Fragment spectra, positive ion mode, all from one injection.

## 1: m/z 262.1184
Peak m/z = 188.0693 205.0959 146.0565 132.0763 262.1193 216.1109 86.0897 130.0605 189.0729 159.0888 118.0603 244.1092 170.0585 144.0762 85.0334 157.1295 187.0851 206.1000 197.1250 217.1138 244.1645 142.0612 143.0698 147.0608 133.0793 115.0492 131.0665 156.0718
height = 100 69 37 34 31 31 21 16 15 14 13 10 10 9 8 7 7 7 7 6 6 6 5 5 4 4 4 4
Fragments: 216.1109 C12H14N3O+, 205.0959 C11H13N2O2+, 188.0693 C11H10NO2+, 146.0565 C4H8N3O3+, 132.0763 C4H10N3O2+, 130.0605 C4H8N3O2+. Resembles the [M+H]+ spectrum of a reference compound (CCC(=O)NC(Cc1c[nH]c2ccccc12)C(=O)O, m/z 261.1234); the precursor differs by +N -CH. Formula C13H15N3O3, [M+H]+. Treat the relationship as a lead only. Elutes at 76 s.

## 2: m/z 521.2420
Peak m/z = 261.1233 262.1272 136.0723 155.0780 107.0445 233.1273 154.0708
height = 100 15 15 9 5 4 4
Assigned ions: 261.1233 C14H17N2O3+, 136.0723 C3H10N3O3+, 107.0445 C2H7N2O3+. Ion formula C28H33N4O6+; adduct and structure open. Likely class: Carboxylic acids and derivatives. Elutes at 84 s.

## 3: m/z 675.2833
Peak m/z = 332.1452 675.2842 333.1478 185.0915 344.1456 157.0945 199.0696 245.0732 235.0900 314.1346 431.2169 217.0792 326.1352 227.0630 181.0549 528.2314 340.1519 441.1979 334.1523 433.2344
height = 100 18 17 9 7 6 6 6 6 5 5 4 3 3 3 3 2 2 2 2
Peaks explained: 332.1452 C13H22N3O7+, 314.1346 C13H20N3O6+, 245.0732 C4H13N4O8+, 185.0915 C8H13N2O3+. Likely formula C27H42N6O14 ([M+H]+, ion C27H43N6O14+). Likely class: Polypeptides. Elutes at 65 s.

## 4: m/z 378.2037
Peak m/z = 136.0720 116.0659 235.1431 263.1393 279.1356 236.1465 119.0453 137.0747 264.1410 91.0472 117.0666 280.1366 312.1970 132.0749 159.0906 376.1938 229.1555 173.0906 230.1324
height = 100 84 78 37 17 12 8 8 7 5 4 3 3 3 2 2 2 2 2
Fragment formulas: 235.1431 C13H19N2O2+, 136.0720 C3H10N3O3+. Likely formula C19H27N3O5 ([M+H]+, ion C19H28N3O5+). Likely class: Carboxylic acids and derivatives. Elutes at 78 s.
Candidates for C19H27N3O5 [M+H]+, with the chance of each: Tyr-Val-Pro, CC(C)C(NC(=O)C(N)Cc1ccc(O)cc1)C(=O)N1CCCC1C(=O)O (0.15); Val-Tyr-Pro, CC(C)C(N)C(=O)NC(Cc1ccc(O)cc1)C(=O)N1CCCC1C(=O)O (0.07); not listed (0.78)

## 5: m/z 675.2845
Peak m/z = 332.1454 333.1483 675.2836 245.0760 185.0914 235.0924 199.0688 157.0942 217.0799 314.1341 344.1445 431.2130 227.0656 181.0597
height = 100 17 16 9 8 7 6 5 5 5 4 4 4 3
Likely formula C27H42N6O14 ([M+H]+, ion C27H43N6O14+). Likely class: Polypeptides. Elutes at 64 s.

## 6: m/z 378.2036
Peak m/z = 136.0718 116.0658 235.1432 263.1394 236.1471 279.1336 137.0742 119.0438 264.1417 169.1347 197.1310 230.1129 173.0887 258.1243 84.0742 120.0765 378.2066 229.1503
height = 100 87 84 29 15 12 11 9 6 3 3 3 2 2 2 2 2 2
Fragment formulas: 263.1394 C14H19N2O3+, 235.1432 C13H19N2O2+, 136.0718 C3H10N3O3+. Likely formula C19H27N3O5 ([M+H]+, ion C19H28N3O5+). Likely class: Carboxylic acids and derivatives. Elutes at 80 s.
Candidates for C19H27N3O5 [M+H]+, with the chance of each: Tyr-Val-Pro, CC(C)C(NC(=O)C(N)Cc1ccc(O)cc1)C(=O)N1CCCC1C(=O)O (0.15); Val-Tyr-Pro, CC(C)C(N)C(=O)NC(Cc1ccc(O)cc1)C(=O)N1CCCC1C(=O)O (0.07); not listed (0.78)

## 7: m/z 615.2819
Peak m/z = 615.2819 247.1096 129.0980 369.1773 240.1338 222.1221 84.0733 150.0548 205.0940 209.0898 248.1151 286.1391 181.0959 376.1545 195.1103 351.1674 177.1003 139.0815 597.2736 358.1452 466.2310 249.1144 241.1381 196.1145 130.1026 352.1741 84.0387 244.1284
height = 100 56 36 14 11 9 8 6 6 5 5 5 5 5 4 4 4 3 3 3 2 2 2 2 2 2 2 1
Fragment formulas: 240.1338 C11H18N3O3+, 222.1221 C11H16N3O2+, 150.0548 C8H8NO2+. Likely formula C26H42N6O9S ([M+H]+, ion C26H43N6O9S+). Likely class: Polypeptides. Elutes at 81 s.
Candidates for C26H42N6O9S [M+H]+, with the chance of each: CSCCC(NC(=O)C1CCCN1C(=O)C(CCC(=O)O)NC(=O)C(CCCCN)NC(=O)C1CCC(=O)N1)C(=O)O (in silico) (0.23); not listed (0.77)

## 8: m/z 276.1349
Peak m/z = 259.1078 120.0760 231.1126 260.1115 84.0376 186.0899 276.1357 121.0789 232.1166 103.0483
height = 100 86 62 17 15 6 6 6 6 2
Peaks explained: 259.1078 C14H15N2O3+, 231.1126 C13H15N2O2+, 186.0899 C12H12NO+, 120.0760 C3H10N3O2+. Best ion formula, uncertain: C14H18N3O3+. Elutes at 69 s.

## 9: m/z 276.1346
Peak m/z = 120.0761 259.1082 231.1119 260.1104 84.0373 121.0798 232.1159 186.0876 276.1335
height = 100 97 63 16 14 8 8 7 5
Peaks explained: 259.1082 C14H15N2O3+, 231.1119 C13H15N2O2+, 186.0876 C7H12N3O3+, 120.0761 C3H10N3O2+. Best ion formula, uncertain: C14H18N3O3+. Elutes at 70 s.

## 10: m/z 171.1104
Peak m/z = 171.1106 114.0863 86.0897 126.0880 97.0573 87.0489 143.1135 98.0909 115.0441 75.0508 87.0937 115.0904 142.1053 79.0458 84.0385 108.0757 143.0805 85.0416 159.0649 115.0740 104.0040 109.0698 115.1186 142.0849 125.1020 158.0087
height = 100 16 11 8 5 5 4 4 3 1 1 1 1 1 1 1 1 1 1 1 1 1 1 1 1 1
Unassigned. Elutes at 61 s.

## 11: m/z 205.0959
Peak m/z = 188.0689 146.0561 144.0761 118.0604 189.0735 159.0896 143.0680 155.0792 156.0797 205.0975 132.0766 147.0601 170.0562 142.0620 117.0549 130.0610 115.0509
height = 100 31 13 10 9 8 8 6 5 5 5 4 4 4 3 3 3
Neutral losses: H3N (ammonia) to 188.0689. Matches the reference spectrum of Tryptophan. Formula C11H12N2O2, ion [M+H]+, structure NC(Cc1c[nH]c2ccccc12)C(=O)O. The spectrum does not separate it from O=C(O)CNCc1c[nH]c2ccccc12. Compound class: Organoheterocyclic compounds / Indoles and derivatives. Elutes at 56 s.

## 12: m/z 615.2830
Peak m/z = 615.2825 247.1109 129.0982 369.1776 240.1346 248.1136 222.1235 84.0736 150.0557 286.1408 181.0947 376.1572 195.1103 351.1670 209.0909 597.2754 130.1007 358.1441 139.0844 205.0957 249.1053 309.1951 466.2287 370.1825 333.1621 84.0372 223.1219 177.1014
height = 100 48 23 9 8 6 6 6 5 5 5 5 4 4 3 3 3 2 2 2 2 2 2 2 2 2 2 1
Peaks explained: 249.1053 C13H17N2OS+, 240.1346 C11H18N3O3+, 222.1235 C11H16N3O2+, 209.0909 C10H13N2O3+, 205.0957 C11H13N2O2+, 150.0557 C8H8NO2+. Likely formula C26H42N6O9S ([M+H]+, ion C26H43N6O9S+). Likely class: Polypeptides. Elutes at 83 s.
Candidates for C26H42N6O9S [M+H]+, with the chance of each: CSCCC(NC(=O)C1CCCN1C(=O)C(CCC(=O)O)NC(=O)C(CCCCN)NC(=O)C1CCC(=O)N1)C(=O)O (in silico) (0.23); not listed (0.77)

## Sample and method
Study organism: Homo sapiens
Mass spectrometer: maXis
Preparation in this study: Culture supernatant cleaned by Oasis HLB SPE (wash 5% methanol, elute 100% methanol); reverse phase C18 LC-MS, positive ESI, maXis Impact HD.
Medium: tryptic soy broth
Setting: aerobic
Extract: SPE, 100% methanol elution
Strain: Neisseria flavescens SK114
Method: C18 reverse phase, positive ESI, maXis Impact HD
Material: culture supernatant
Study: HMP cultures full set
Accession: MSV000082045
